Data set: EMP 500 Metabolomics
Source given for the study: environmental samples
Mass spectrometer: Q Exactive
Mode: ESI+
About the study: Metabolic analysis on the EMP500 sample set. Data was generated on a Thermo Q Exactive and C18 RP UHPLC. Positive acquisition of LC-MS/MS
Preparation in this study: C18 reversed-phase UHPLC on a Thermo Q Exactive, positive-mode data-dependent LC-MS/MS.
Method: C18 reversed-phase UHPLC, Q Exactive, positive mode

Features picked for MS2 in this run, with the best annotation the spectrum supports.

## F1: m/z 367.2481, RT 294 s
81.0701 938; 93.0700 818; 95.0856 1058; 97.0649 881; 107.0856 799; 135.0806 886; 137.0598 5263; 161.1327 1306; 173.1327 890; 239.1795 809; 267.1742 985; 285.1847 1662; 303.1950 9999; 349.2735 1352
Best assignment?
Likely formula C21H34O5 ([M+H]+, ion C21H35O5+).
Assigned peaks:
- 303.1950 = C19H27O3+ (loss of C2H8O2)
- 285.1847 = C19H25O2+ (loss of C2H10O3)
- 267.1742 = C19H23O+ (loss of C2H12O4)
- 239.1795 = C18H23+ (loss of C3H12O5)
- 173.1327 = C13H17+ (loss of C8H18O5)
- 161.1327 = C12H17+
- 137.0598 = C8H9O2+
- 135.0806 = C9H11O+
- 107.0856 = C8H11+
- 97.0649 = C6H9O+
- 95.0856 = C7H11+
- 93.0700 = C7H9+
- 81.0701 = C6H9+

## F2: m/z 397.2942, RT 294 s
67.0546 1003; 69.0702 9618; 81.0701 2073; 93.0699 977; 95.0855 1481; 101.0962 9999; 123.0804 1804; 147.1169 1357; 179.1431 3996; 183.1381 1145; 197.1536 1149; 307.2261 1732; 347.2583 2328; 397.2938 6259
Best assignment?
Likely formula C23H40O5 ([M+H]+, ion C23H41O5+).
Assigned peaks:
- 397.2938 = C23H41O5+ (precursor)
- 347.2583 = C22H35O3+ (loss of CH6O2)
- 307.2261 = C19H31O3+ (loss of C4H10O2)
- 197.1536 = C12H21O2+
- 183.1381 = C11H19O2+
- 179.1431 = C12H19O+
- 147.1169 = C11H15+
- 123.0804 = C8H11O+
- 101.0962 = C6H13O+
- 95.0855 = C7H11+
- 93.0699 = C7H9+
- 81.0701 = C6H9+
- 69.0702 = C5H9+
- 67.0546 = C5H7+

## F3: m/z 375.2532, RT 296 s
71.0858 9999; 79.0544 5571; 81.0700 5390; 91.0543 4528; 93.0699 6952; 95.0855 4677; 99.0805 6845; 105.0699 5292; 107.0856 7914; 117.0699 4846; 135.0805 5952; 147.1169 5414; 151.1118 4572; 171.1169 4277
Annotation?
The ion is C23H35O4+.
Assigned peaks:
- 171.1169 = C13H15+
- 151.1118 = C10H15O+
- 147.1169 = C11H15+
- 135.0805 = C9H11O+
- 117.0699 = C9H9+
- 107.0856 = C8H11+
- 105.0699 = C8H9+
- 99.0805 = C6H11O+
- 95.0855 = C7H11+
- 93.0699 = C7H9+
- 91.0543 = C7H7+
- 81.0700 = C6H9+
- 79.0544 = C6H7+
- 71.0858 = C5H11+

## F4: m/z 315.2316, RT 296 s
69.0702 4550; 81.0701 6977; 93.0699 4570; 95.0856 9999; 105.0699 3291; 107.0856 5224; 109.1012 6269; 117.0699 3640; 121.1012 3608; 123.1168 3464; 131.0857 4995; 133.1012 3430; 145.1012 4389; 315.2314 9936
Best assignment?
The ion is C21H31O2+.
Assigned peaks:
- 315.2314 = C21H31O2+ (precursor)
- 123.1168 = C9H15+ (loss of C12H16O2)
- 117.0699 = C9H9+ (loss of C12H22O2)
- 109.1012 = C8H13+
- 107.0856 = C8H11+
- 105.0699 = C8H9+
- 95.0856 = C7H11+
- 93.0699 = C7H9+
- 81.0701 = C6H9+
- 69.0702 = C5H9+

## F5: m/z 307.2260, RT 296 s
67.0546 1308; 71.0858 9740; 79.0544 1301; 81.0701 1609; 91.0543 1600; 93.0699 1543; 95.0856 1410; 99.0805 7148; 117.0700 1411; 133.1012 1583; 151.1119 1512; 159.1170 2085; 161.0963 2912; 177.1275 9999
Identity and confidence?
The ion is C19H31O3+. Possibly an in-source product of F2.
Assigned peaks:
- 177.1275 = C12H17O+ (loss of C7H14O2)
- 161.0963 = C11H13O+ (loss of C8H18O2)
- 159.1170 = C12H15+ (loss of C7H16O3)
- 151.1119 = C10H15O+ (loss of C9H16O2)
- 117.0700 = C9H9+ (loss of C10H22O3)
- 99.0805 = C6H11O+
- 95.0856 = C7H11+
- 93.0699 = C7H9+
- 91.0543 = C7H7+
- 81.0701 = C6H9+
- 79.0544 = C6H7+
- 71.0858 = C5H11+
- 67.0546 = C5H7+

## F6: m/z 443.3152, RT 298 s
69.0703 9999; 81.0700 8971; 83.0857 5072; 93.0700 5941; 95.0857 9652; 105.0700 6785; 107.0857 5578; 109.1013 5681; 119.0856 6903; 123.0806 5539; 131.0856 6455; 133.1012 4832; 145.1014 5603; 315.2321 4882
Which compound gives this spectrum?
The ion is C28H43O4+.
Assigned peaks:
- 315.2321 = C21H31O2+ (loss of C7H12O2)
- 123.0806 = C8H11O+
- 119.0856 = C9H11+
- 109.1013 = C8H13+
- 107.0857 = C8H11+
- 105.0700 = C8H9+
- 95.0857 = C7H11+
- 93.0700 = C7H9+
- 83.0857 = C6H11+
- 81.0700 = C6H9+
- 69.0703 = C5H9+

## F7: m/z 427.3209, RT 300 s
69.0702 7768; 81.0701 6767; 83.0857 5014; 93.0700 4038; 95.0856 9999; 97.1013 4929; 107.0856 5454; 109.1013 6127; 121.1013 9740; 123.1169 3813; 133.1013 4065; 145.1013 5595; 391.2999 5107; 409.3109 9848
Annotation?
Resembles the [M+H]+ spectrum of Ergosterol peroxide (CC(C)C(C)C=CC(C)C1CCC2C1(C)CCC1C23C=CC2(CC(O)CCC12C)OO3, m/z 429.3363); the precursor differs by -H2. So [M+H]+ of C28H42O3. The link is tentative.
Assigned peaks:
- 409.3109 = C28H41O2+ (loss of H2O)
- 391.2999 = C28H39O+ (loss of 2 H2O)
- 123.1169 = C9H15+
- 109.1013 = C8H13+
- 107.0856 = C8H11+
- 97.1013 = C7H13+
- 95.0856 = C7H11+
- 93.0700 = C7H9+
- 83.0857 = C6H11+
- 81.0701 = C6H9+
- 69.0702 = C5H9+

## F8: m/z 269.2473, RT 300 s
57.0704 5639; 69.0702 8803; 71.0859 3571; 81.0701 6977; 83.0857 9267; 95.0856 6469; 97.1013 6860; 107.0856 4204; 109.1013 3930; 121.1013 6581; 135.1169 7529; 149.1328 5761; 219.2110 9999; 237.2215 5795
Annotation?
The ion is C17H33O2+. Likely class: Fatty Acyls.
Candidates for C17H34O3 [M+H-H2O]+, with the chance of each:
- 7% methyl 7-hydroxyhexadecanoate, CCCCCCCCCC(O)CCCCCC(=O)OC
- 7% methyl 10-hydroxyhexadecanoate, CCCCCCC(O)CCCCCCCCC(=O)OC
- 6% methyl 8-hydroxyhexadecanoate, CCCCCCCCC(O)CCCCCCC(=O)OC
- 5% methyl 6-hydroxyhexadecanoate, CCCCCCCCCCC(O)CCCCC(=O)OC
- 3% methyl 9-hydroxyhexadecanoate, CCCCCCCC(O)CCCCCCCC(=O)OC
- 72% something else
Assigned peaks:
- 237.2215 = C16H29O+ (loss of CH4O)
- 219.2110 = C16H27+ (loss of CH6O2)
- 135.1169 = C10H15+ (loss of C7H18O2)
- 109.1013 = C8H13+ (loss of C9H20O2)
- 107.0856 = C8H11+ (loss of C9H22O2)
- 97.1013 = C7H13+ (loss of C10H20O2)
- 95.0856 = C7H11+ (loss of C10H22O2)
- 83.0857 = C6H11+ (loss of C11H22O2)
- 81.0701 = C6H9+ (loss of C11H24O2)
- 71.0859 = C5H11+ (loss of C12H22O2)
- 69.0702 = C5H9+
- 57.0704 = C4H9+

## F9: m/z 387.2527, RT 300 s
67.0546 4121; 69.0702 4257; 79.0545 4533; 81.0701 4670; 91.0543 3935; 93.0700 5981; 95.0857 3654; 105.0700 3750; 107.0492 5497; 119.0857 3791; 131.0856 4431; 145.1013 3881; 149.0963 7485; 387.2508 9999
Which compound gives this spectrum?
Likely formula C24H34O4 ([M+H]+, ion C24H35O4+). Likely class: Fatty Acyls.
Assigned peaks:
- 387.2508 = C24H35O4+ (precursor)
- 149.0963 = C10H13O+
- 119.0857 = C9H11+
- 107.0492 = C7H7O+
- 105.0700 = C8H9+
- 95.0857 = C7H11+
- 93.0700 = C7H9+
- 91.0543 = C7H7+
- 81.0701 = C6H9+
- 79.0545 = C6H7+
- 69.0702 = C5H9+
- 67.0546 = C5H7+

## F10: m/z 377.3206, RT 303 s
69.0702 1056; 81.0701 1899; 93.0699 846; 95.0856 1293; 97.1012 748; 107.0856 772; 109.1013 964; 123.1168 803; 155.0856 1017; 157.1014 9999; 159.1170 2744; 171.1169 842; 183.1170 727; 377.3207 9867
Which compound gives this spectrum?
The ion is C28H41+. Likely class: Steroids and steroid derivatives.
Assigned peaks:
- 377.3207 = C28H41+ (precursor)
- 183.1170 = C14H15+ (loss of C14H26)
- 171.1169 = C13H15+
- 159.1170 = C12H15+
- 157.1014 = C12H13+
- 155.0856 = C12H11+
- 123.1168 = C9H15+
- 109.1013 = C8H13+
- 107.0856 = C8H11+
- 97.1012 = C7H13+
- 95.0856 = C7H11+
- 93.0699 = C7H9+
- 81.0701 = C6H9+
- 69.0702 = C5H9+

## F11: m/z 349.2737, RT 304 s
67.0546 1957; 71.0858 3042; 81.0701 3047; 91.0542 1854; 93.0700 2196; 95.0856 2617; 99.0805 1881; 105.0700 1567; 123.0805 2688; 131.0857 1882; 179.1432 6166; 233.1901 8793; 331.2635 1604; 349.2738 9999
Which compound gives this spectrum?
The ion is C22H37O3+.
Assigned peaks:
- 349.2738 = C22H37O3+ (precursor)
- 331.2635 = C22H35O2+ (loss of H2O)
- 233.1901 = C16H25O+ (loss of C6H12O2)
- 179.1432 = C12H19O+ (loss of C10H18O2)
- 123.0805 = C8H11O+
- 105.0700 = C8H9+
- 99.0805 = C6H11O+
- 95.0856 = C7H11+
- 93.0700 = C7H9+
- 91.0542 = C7H7+
- 81.0701 = C6H9+
- 71.0858 = C5H11+
- 67.0546 = C5H7+

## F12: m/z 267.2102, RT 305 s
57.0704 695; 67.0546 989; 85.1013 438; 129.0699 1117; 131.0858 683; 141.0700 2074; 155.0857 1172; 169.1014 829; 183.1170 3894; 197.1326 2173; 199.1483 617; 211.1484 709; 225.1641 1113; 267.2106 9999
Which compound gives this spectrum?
The ion is C20H27+.
Candidates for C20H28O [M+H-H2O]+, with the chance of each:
- 11% Dehydroabietal, CC(C)c1ccc2c(c1)CCC1C(C)(C=O)CCCC21C
- 89% something else
Assigned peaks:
- 267.2106 = C20H27+ (precursor)
- 225.1641 = C17H21+ (loss of C3H6)
- 211.1484 = C16H19+ (loss of C4H8)
- 199.1483 = C15H19+ (loss of C5H8)
- 197.1326 = C15H17+ (loss of C5H10)
- 183.1170 = C14H15+ (loss of C6H12)
- 169.1014 = C13H13+ (loss of C7H14)
- 155.0857 = C12H11+ (loss of C8H16)
- 141.0700 = C11H9+ (loss of C9H18)
- 129.0699 = C10H9+ (loss of C10H18)
- 85.1013 = C6H13+ (loss of C14H14)
- 67.0546 = C5H7+
- 57.0704 = C4H9+

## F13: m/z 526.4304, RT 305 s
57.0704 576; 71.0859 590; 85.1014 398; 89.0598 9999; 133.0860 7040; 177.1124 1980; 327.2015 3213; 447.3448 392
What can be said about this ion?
Likely formula C27H56O8 ([M+NH4]+, ion C27H60NO8+). Likely class: Organooxygen compounds.
Candidates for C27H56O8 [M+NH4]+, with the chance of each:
- 19% CCCCCCCCCCCCCOCCOCCOCCOCCOCCOCCOCCO
- 10% CCCCCCCCCCCC(C)OCCOCCOCCOCCOCCOCCOCCO (in silico)
- 71% something else
Assigned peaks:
- 327.2015 = C14H31O8+ (loss of C13H29N)
- 71.0859 = C5H11+
- 57.0704 = C4H9+

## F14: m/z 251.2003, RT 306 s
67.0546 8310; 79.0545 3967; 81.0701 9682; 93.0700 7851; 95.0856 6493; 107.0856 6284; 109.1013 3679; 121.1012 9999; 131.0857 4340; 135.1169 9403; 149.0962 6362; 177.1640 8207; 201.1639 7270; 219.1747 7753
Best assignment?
The ion is C16H27O2+. Likely class: Fatty Acyls.
Assigned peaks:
- 219.1747 = C15H23O+ (loss of CH4O)
- 201.1639 = C15H21+ (loss of CH6O2)
- 177.1640 = C13H21+ (loss of C3H6O2)
- 149.0962 = C10H13O+ (loss of C6H14O)
- 135.1169 = C10H15+ (loss of C6H12O2)
- 109.1013 = C8H13+ (loss of C8H14O2)
- 107.0856 = C8H11+ (loss of C8H16O2)
- 95.0856 = C7H11+ (loss of C9H16O2)
- 93.0700 = C7H9+ (loss of C9H18O2)
- 81.0701 = C6H9+ (loss of C10H18O2)
- 79.0545 = C6H7+ (loss of C10H20O2)
- 67.0546 = C5H7+ (loss of C11H20O2)

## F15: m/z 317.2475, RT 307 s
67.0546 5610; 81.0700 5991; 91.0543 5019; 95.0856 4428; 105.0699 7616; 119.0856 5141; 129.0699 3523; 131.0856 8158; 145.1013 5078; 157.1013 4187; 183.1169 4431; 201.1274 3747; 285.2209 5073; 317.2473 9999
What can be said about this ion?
The ion is C21H33O2+.
Assigned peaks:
- 317.2473 = C21H33O2+ (precursor)
- 285.2209 = C20H29O+ (loss of CH4O)
- 201.1274 = C14H17O+ (loss of C7H16O)
- 157.1013 = C12H13+ (loss of C9H20O2)
- 129.0699 = C10H9+ (loss of C11H24O2)
- 119.0856 = C9H11+ (loss of C12H22O2)
- 105.0699 = C8H9+
- 95.0856 = C7H11+
- 91.0543 = C7H7+
- 81.0700 = C6H9+
- 67.0546 = C5H7+

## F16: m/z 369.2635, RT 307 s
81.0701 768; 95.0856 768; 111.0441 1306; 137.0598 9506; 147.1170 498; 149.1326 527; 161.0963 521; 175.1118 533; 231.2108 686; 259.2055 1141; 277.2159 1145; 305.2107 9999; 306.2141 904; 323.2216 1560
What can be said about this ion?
Likely formula C21H36O5 ([M+H]+, ion C21H37O5+).
Assigned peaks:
- 323.2216 = C19H31O4+ (loss of C2H6O)
- 305.2107 = C19H29O3+ (loss of C2H8O2)
- 277.2159 = C18H29O2+ (loss of C3H8O3)
- 259.2055 = C18H27O+ (loss of C3H10O4)
- 231.2108 = C17H27+ (loss of C4H10O5)
- 175.1118 = C12H15O+ (loss of C9H22O4)
- 161.0963 = C11H13O+
- 149.1326 = C11H17+
- 147.1170 = C11H15+
- 137.0598 = C8H9O2+
- 111.0441 = C6H7O2+
- 95.0856 = C7H11+
- 81.0701 = C6H9+

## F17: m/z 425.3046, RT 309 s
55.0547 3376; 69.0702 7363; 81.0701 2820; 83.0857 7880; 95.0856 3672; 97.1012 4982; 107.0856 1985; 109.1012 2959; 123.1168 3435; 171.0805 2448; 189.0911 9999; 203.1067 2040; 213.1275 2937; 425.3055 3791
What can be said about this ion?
The ion is C28H41O3+.
Assigned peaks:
- 425.3055 = C28H41O3+ (precursor)
- 213.1275 = C15H17O+
- 203.1067 = C13H15O2+
- 189.0911 = C12H13O2+
- 171.0805 = C12H11O+
- 123.1168 = C9H15+
- 109.1012 = C8H13+
- 107.0856 = C8H11+
- 97.1012 = C7H13+
- 95.0856 = C7H11+
- 83.0857 = C6H11+
- 81.0701 = C6H9+
- 69.0702 = C5H9+
- 55.0547 = C4H7+

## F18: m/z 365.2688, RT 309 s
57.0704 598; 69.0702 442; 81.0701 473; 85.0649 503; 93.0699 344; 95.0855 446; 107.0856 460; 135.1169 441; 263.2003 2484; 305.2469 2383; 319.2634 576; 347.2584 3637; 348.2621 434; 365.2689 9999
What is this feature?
The ion is C22H37O4+.
Assigned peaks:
- 365.2689 = C22H37O4+ (precursor)
- 347.2584 = C22H35O3+ (loss of H2O)
- 319.2634 = C21H35O2+ (loss of CH2O2)
- 305.2469 = C20H33O2+ (loss of C2H4O2)
- 263.2003 = C17H27O2+ (loss of C5H10O2)
- 135.1169 = C10H15+
- 107.0856 = C8H11+
- 95.0855 = C7H11+
- 93.0699 = C7H9+
- 85.0649 = C5H9O+
- 81.0701 = C6H9+
- 69.0702 = C5H9+
- 57.0704 = C4H9+

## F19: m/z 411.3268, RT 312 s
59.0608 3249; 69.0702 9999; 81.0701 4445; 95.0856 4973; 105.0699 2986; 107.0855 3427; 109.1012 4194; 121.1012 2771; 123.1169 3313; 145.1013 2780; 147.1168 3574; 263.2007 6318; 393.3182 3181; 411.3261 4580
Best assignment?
The ion is C28H43O2+.
Candidates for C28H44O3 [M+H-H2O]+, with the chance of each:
- 22% Ergosterol peroxide, CC(C)C(C)C=CC(C)C1CCC2C1(C)CCC1C23C=CC2(CC(O)CCC12C)OO3
- 78% something else
Assigned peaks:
- 411.3261 = C28H43O2+ (precursor)
- 263.2007 = C17H27O2+ (loss of C11H16)
- 147.1168 = C11H15+
- 123.1169 = C9H15+
- 109.1012 = C8H13+
- 107.0855 = C8H11+
- 105.0699 = C8H9+
- 95.0856 = C7H11+
- 81.0701 = C6H9+
- 69.0702 = C5H9+

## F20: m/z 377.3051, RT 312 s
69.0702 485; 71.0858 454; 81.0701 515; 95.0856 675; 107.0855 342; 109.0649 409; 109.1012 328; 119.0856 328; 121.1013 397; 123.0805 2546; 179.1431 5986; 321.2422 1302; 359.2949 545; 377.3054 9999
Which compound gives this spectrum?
Likely formula C24H40O3 ([M+H]+, ion C24H41O3+). Likely class: Fatty Acyls.
Candidates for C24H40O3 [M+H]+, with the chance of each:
- 16% CCCCCc1oc(C=CCCCCCCCCC(=O)OCC)c(C)c1C (in silico)
- 84% something else
Assigned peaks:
- 377.3054 = C24H41O3+ (precursor)
- 359.2949 = C24H39O2+ (loss of H2O)
- 321.2422 = C20H33O3+ (loss of C4H8)
- 179.1431 = C12H19O+ (loss of C12H22O2)
- 123.0805 = C8H11O+
- 119.0856 = C9H11+
- 109.1012 = C8H13+
- 109.0649 = C7H9O+
- 107.0855 = C8H11+
- 95.0856 = C7H11+
- 81.0701 = C6H9+
- 71.0858 = C5H11+
- 69.0702 = C5H9+

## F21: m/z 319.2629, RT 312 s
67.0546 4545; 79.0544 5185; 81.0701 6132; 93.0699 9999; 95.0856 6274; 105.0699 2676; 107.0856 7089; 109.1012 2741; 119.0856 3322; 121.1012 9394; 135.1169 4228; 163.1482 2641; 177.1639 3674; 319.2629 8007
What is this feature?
The ion is C21H35O2+.
Assigned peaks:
- 319.2629 = C21H35O2+ (precursor)
- 177.1639 = C13H21+ (loss of C8H14O2)
- 163.1482 = C12H19+ (loss of C9H16O2)
- 135.1169 = C10H15+ (loss of C11H20O2)
- 119.0856 = C9H11+
- 109.1012 = C8H13+
- 107.0856 = C8H11+
- 105.0699 = C8H9+
- 95.0856 = C7H11+
- 93.0699 = C7H9+
- 81.0701 = C6H9+
- 79.0544 = C6H7+
- 67.0546 = C5H7+

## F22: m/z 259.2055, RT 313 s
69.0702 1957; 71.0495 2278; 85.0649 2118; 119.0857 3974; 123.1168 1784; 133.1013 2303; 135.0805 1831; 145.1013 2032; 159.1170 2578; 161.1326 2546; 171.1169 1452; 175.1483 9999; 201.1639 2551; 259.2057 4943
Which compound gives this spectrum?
The ion is C18H27O+. Likely class: Prenol lipids.
Assigned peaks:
- 259.2057 = C18H27O+ (precursor)
- 201.1639 = C15H21+ (loss of C3H6O)
- 175.1483 = C13H19+ (loss of C5H8O)
- 171.1169 = C13H15+ (loss of C5H12O)
- 161.1326 = C12H17+ (loss of C6H10O)
- 159.1170 = C12H15+ (loss of C6H12O)
- 135.0805 = C9H11O+ (loss of C9H16)
- 123.1168 = C9H15+ (loss of C9H12O)
- 119.0857 = C9H11+ (loss of C9H16O)
- 85.0649 = C5H9O+ (loss of C13H18)
- 71.0495 = C4H7O+ (loss of C14H20)
- 69.0702 = C5H9+ (loss of C13H18O)

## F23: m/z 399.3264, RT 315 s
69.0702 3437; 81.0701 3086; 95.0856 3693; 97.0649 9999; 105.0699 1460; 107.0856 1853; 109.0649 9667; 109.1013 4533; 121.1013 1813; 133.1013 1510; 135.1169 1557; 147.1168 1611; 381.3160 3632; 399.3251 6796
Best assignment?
Likely formula C27H42O2 ([M+H]+, ion C27H43O2+). Likely class: Steroids and steroid derivatives.
Candidates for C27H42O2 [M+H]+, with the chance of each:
- 13% 3-oxocholest-4-en-26-al, CC(C=O)CCCC(C)C1CCC2C3CCC4=CC(=O)CCC4(C)C3CCC12C
- 7% Cholest-4-ene-3,24-dione, CC(C)C(=O)CCC(C)C1CCC2C3CCC4=CC(=O)CCC4(C)C3CCC12C
- 4% C=CC(C)(C)C(O)C(C)C1CCC2C3CCC4=CC(=O)CCC4(C)C3CCC12C
- 4% C=CC(C)CC(O)C(C)C1CCC2C3CCC4=CC(=O)CCC4(C)C3CCC12C
- 72% something else
Assigned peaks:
- 399.3251 = C27H43O2+ (precursor)
- 381.3160 = C27H41O+ (loss of H2O)
- 147.1168 = C11H15+
- 135.1169 = C10H15+
- 109.1013 = C8H13+
- 109.0649 = C7H9O+
- 107.0856 = C8H11+
- 105.0699 = C8H9+
- 97.0649 = C6H9O+
- 95.0856 = C7H11+
- 81.0701 = C6H9+
- 69.0702 = C5H9+

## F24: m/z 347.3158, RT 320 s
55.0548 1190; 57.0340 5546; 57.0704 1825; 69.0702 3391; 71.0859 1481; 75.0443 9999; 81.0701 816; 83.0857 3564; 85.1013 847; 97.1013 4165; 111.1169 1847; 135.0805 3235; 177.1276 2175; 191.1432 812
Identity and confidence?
Likely formula C20H42O4 ([M+H]+, ion C20H43O4+).
Candidates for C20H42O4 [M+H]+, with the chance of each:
- 5% 3-(2-hydroxyheptadecoxy)propane-1,2-diol, CCCCCCCCCCCCCCCC(O)COCC(O)CO
- 5% 1-O-(2R-methoxy-hexadecyl)-glycerol, CCCCCCCCCCCCCCC(COCC(O)CO)OC
- 90% something else
Assigned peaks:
- 111.1169 = C8H15+
- 97.1013 = C7H13+
- 85.1013 = C6H13+
- 83.0857 = C6H11+
- 81.0701 = C6H9+
- 75.0443 = C3H7O2+
- 71.0859 = C5H11+
- 69.0702 = C5H9+
- 57.0704 = C4H9+
- 57.0340 = C3H5O+
- 55.0548 = C4H7+

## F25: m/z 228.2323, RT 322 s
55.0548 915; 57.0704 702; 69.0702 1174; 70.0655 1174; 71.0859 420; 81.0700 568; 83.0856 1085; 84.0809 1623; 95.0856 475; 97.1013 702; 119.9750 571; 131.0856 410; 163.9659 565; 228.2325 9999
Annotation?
Likely formula C14H29NO ([M+H]+, ion C14H30NO+).
Assigned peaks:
- 228.2325 = C14H30NO+ (precursor)
- 97.1013 = C7H13+ (loss of C7H17NO)
- 95.0856 = C7H11+ (loss of C7H19NO)
- 84.0809 = C5H10N+ (loss of C9H20O)
- 83.0856 = C6H11+ (loss of C8H19NO)
- 81.0700 = C6H9+ (loss of C8H21NO)
- 71.0859 = C5H11+ (loss of C9H19NO)
- 70.0655 = C4H8N+ (loss of C10H22O)
- 69.0702 = C5H9+ (loss of C9H21NO)
- 57.0704 = C4H9+ (loss of C10H21NO)
- 55.0548 = C4H7+ (loss of C10H23NO)

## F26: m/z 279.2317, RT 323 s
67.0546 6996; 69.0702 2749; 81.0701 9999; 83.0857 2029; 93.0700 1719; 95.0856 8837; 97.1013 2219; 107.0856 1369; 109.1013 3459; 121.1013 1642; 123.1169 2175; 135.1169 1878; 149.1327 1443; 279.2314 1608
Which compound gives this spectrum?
The ion is C18H31O2+. Likely class: Fatty Acyls.
Assigned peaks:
- 279.2314 = C18H31O2+ (precursor)
- 149.1327 = C11H17+ (loss of C7H14O2)
- 135.1169 = C10H15+ (loss of C8H16O2)
- 123.1169 = C9H15+ (loss of C9H16O2)
- 109.1013 = C8H13+ (loss of C10H18O2)
- 107.0856 = C8H11+ (loss of C10H20O2)
- 97.1013 = C7H13+ (loss of C11H18O2)
- 95.0856 = C7H11+ (loss of C11H20O2)
- 93.0700 = C7H9+ (loss of C11H22O2)
- 83.0857 = C6H11+ (loss of C12H20O2)
- 81.0701 = C6H9+ (loss of C12H22O2)
- 69.0702 = C5H9+
- 67.0546 = C5H7+

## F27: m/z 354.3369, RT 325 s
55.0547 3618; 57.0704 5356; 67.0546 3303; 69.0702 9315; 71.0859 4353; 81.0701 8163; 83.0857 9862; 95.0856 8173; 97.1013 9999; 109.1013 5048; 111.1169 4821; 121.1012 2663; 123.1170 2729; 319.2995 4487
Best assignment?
The ion is C22H44NO2+.
Assigned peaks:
- 319.2995 = C22H39O+ (loss of H2O + NH3)
- 123.1170 = C9H15+
- 111.1169 = C8H15+
- 109.1013 = C8H13+
- 97.1013 = C7H13+
- 95.0856 = C7H11+
- 83.0857 = C6H11+
- 81.0701 = C6H9+
- 71.0859 = C5H11+
- 69.0702 = C5H9+
- 67.0546 = C5H7+
- 57.0704 = C4H9+
- 55.0547 = C4H7+

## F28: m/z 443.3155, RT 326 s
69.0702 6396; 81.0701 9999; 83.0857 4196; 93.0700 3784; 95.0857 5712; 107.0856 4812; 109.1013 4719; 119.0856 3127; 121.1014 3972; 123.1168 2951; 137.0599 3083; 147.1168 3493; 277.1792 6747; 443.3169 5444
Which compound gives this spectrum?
Ion formula probably C28H43O4+.
Assigned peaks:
- 443.3169 = C28H43O4+ (precursor)
- 277.1792 = C17H25O3+ (loss of C11H18O)
- 147.1168 = C11H15+
- 137.0599 = C8H9O2+
- 123.1168 = C9H15+
- 119.0856 = C9H11+
- 109.1013 = C8H13+
- 107.0856 = C8H11+
- 95.0857 = C7H11+
- 93.0700 = C7H9+
- 83.0857 = C6H11+
- 81.0701 = C6H9+
- 69.0702 = C5H9+

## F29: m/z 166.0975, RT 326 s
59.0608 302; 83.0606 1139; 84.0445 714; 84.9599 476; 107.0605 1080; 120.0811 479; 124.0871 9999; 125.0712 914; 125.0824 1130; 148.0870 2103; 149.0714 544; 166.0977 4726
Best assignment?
Likely formula C8H11N3O ([M+H]+, ion C8H12N3O+).
Candidates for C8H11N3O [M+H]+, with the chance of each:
- 9% N-(2,5-dimethylpyrimidin-4-yl)acetamide, CC(=O)Nc1nc(C)ncc1C (in silico)
- 4% CC(=O)Nc1cnc(C)nc1C (in silico)
- 4% CC(=O)Nc1nc(C)cnc1C (in silico)
- 83% something else
Assigned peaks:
- 166.0977 = C8H12N3O+ (precursor)
- 149.0714 = C8H9N2O+ (loss of NH3)
- 148.0870 = C8H10N3+ (loss of H2O)
- 125.0712 = C6H9N2O+ (loss of C2H3N)
- 124.0871 = C6H10N3+ (loss of C2H2O)
- 107.0605 = C6H7N2+ (loss of C2H5NO)
- 84.0445 = C4H6NO+ (loss of C4H6N2)
- 83.0606 = C4H7N2+ (loss of C4H5NO)

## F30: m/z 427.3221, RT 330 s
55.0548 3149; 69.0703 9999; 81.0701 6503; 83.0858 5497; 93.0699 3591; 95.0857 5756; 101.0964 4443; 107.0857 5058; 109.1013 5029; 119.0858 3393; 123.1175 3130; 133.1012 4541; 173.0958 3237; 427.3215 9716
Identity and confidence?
The ion is C28H43O3+. Likely class: Steroids and steroid derivatives.
Assigned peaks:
- 427.3215 = C28H43O3+ (precursor)
- 173.0958 = C12H13O+
- 123.1175 = C9H15+
- 119.0858 = C9H11+
- 109.1013 = C8H13+
- 107.0857 = C8H11+
- 101.0964 = C6H13O+
- 95.0857 = C7H11+
- 93.0699 = C7H9+
- 83.0858 = C6H11+
- 81.0701 = C6H9+
- 69.0703 = C5H9+
- 55.0548 = C4H7+

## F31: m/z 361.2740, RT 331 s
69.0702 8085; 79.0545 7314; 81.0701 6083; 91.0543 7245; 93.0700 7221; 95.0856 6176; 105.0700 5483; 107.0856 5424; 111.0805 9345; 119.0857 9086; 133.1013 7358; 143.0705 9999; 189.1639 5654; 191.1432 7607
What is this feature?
The ion is C23H37O3+.
Assigned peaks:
- 191.1432 = C13H19O+ (loss of C10H18O2)
- 189.1639 = C14H21+ (loss of C9H16O3)
- 143.0705 = C7H11O3+
- 119.0857 = C9H11+
- 111.0805 = C7H11O+
- 107.0856 = C8H11+
- 105.0700 = C8H9+
- 95.0856 = C7H11+
- 93.0700 = C7H9+
- 91.0543 = C7H7+
- 81.0701 = C6H9+
- 79.0545 = C6H7+
- 69.0702 = C5H9+

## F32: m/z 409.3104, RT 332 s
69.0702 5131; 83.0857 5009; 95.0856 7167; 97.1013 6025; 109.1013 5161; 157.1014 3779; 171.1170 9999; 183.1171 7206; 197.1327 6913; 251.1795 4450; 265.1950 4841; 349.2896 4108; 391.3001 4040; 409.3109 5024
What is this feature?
Likely formula C28H40O2 ([M+H]+, ion C28H41O2+).
Candidates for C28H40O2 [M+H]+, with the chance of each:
- 21% Ganodermaside B, CC(C)C(C)C=CC(C)C1CC(O)C2=C3C=CC4=CC(=O)CCC4(C)C3CCC21C
- 11% CC(C)C(C)C=CC(C)(O)C1CCC2=C3C=CC4=CC(=O)CCC4(C)C3CCC21C
- 4% CC(C)C(C)C=CC(C)C1CCC2=C3C=CC4=CC(=O)CCC4(C)C3(O)CCC21C
- 64% something else
Assigned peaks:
- 409.3109 = C28H41O2+ (precursor)
- 391.3001 = C28H39O+ (loss of H2O)
- 349.2896 = C26H37+ (loss of C2H4O2)
- 265.1950 = C20H25+ (loss of C8H16O2)
- 251.1795 = C19H23+ (loss of C9H18O2)
- 197.1327 = C15H17+
- 183.1171 = C14H15+
- 171.1170 = C13H15+
- 157.1014 = C12H13+
- 109.1013 = C8H13+
- 97.1013 = C7H13+
- 95.0856 = C7H11+
- 83.0857 = C6H11+
- 69.0702 = C5H9+

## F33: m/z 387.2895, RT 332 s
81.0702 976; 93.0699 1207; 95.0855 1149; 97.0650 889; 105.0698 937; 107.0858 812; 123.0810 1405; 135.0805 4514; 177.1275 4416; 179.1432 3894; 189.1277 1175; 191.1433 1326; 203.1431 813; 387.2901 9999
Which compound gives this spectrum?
Likely formula C25H38O3 ([M+H]+, ion C25H39O3+). Likely class: Steroids and steroid derivatives.
Assigned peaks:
- 387.2901 = C25H39O3+ (precursor)
- 203.1431 = C14H19O+ (loss of C11H20O2)
- 191.1433 = C13H19O+ (loss of C12H20O2)
- 189.1277 = C13H17O+ (loss of C12H22O2)
- 179.1432 = C12H19O+
- 177.1275 = C12H17O+
- 135.0805 = C9H11O+
- 123.0810 = C8H11O+
- 107.0858 = C8H11+
- 105.0698 = C8H9+
- 97.0650 = C6H9O+
- 95.0855 = C7H11+
- 93.0699 = C7H9+
- 81.0702 = C6H9+
